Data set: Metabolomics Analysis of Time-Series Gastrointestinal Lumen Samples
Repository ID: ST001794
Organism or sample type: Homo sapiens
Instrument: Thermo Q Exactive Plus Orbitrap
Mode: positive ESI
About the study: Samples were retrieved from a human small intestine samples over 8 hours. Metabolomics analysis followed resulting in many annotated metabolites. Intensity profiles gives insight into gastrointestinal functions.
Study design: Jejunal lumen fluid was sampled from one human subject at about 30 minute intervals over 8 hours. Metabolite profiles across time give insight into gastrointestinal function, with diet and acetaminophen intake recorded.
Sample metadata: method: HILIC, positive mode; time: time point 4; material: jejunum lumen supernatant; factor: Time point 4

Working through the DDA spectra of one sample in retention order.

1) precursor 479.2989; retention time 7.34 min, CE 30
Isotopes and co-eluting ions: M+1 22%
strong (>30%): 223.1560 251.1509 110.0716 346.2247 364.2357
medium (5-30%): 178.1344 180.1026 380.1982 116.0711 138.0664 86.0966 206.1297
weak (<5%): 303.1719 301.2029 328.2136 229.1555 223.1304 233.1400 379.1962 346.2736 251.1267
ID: Fragment formulas: 251.1509 C12H19N4O2+, 223.1560 C11H19N4O+, 110.0716 C5H8N3+. Likely formula C23H38N6O5 ([M+H]+, ion C23H39N6O5+). Class: Polypeptides.
Structure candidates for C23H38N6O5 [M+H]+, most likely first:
- CC(C)CC(NC(=O)C(N)Cc1cnc[nH]1)C(=O)NC(CC(C)C)C(=O)N1CCCC1C(=O)O (in silico): 8%
- CC(C)CC(N)C(=O)NC(Cc1cnc[nH]1)C(=O)NC(CC(C)C)C(=O)N1CCCC1C(=O)O (in silico): 5%
- something else: 87%

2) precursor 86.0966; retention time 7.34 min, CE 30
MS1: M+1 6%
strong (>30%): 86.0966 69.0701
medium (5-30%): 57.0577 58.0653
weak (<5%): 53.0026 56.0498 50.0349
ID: The ion is C5H12N+.

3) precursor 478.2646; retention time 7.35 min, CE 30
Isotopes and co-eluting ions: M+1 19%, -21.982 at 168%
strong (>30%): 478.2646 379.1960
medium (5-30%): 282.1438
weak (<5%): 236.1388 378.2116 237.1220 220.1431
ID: Fragments: 379.1960 C16H28N4NaO5+, 282.1438 C11H21N3NaO4+. Likely formula C21H37N5O6 ([M+Na]+, ion C21H37N5NaO6+).

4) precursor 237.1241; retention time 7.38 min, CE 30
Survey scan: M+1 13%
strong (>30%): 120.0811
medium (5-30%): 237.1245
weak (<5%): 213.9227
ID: The ion is C12H17N2O3+.

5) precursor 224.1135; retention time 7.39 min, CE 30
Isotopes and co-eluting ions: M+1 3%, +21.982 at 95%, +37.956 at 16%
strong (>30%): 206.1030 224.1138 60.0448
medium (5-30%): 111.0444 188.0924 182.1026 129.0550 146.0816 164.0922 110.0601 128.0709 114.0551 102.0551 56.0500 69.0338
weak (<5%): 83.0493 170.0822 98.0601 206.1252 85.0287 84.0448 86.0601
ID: Assigned ions: 206.1030 C8H16NO5+, 60.0448 C2H6NO+. Likely formula C8H17NO6 ([M+H]+, ion C8H18NO6+). Class: Organooxygen compounds.
Structure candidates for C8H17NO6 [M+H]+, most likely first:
- N-(1,3,4,5,6-pentahydroxyhexan-2-yl)acetamide, CC(=O)NC(CO)C(O)C(O)C(O)CO: 45%
- N-[(2S,3R,4R,5R)-2,3,4,5,6-pentahydroxyhexyl]acetamide, CC(=O)NCC(O)C(O)C(O)C(O)CO: 10%
- CC(=O)NC(CO)C(O)C(CO)OCO: 4%
- something else: 41%

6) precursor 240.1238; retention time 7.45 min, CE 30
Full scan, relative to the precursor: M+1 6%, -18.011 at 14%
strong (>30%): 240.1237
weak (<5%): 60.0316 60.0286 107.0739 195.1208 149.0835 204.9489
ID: Unassigned.

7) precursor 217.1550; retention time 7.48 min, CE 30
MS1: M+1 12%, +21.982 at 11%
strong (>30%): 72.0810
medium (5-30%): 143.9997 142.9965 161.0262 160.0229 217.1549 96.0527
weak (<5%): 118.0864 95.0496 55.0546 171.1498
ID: Main product ions: 118.0864 C5H12NO2+, 72.0810 C4H10N+. Likely formula C10H20N2O3 ([M+H]+, ion C10H21N2O3+). Class: Carboxylic acids and derivatives.
Structure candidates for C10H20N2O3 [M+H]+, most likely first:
- Valylvaline, CC(C)C(N)C(=O)NC(C(=O)O)C(C)C: 15%
- something else: 85%

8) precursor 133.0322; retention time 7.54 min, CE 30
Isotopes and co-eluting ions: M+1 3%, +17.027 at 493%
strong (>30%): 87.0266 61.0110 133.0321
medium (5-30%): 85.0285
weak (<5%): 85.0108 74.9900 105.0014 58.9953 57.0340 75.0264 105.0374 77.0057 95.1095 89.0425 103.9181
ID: Assigned ions: 87.0266 C4H7S+, 61.0110 C2H5S+. The ion is C5H9O2S+. Class: Lactones.

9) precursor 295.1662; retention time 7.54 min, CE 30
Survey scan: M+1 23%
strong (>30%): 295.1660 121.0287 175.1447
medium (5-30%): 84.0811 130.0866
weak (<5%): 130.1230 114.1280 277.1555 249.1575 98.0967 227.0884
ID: Fragments: 175.1447 C8H19N2O2+, 121.0287 C7H5O2+. Likely formula C15H22N2O4 ([M+H]+, ion C15H23N2O4+).

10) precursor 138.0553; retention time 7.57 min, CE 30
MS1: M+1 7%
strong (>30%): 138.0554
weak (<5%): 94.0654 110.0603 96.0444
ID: Fragment formulas: 110.0603 C6H8NO+, 96.0444 C5H6NO+, 94.0654 C6H8N+. The ion is C7H8NO2+.

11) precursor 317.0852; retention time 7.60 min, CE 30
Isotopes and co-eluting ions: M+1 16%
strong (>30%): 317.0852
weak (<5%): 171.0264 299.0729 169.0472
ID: Fragments: 171.0264 C5H8NaO5+, 169.0472 C6H10NaO4+. Likely formula C11H18O9 ([M+Na]+, ion C11H18NaO9+).

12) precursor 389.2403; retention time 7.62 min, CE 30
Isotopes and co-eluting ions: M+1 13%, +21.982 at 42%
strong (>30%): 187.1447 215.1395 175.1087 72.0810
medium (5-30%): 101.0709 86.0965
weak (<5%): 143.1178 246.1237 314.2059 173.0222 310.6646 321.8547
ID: Peaks explained: 215.1395 C10H19N2O3+, 187.1447 C9H19N2O2+, 175.1087 C7H15N2O3+. Likely formula C17H32N4O6 ([M+H]+, ion C17H33N4O6+).
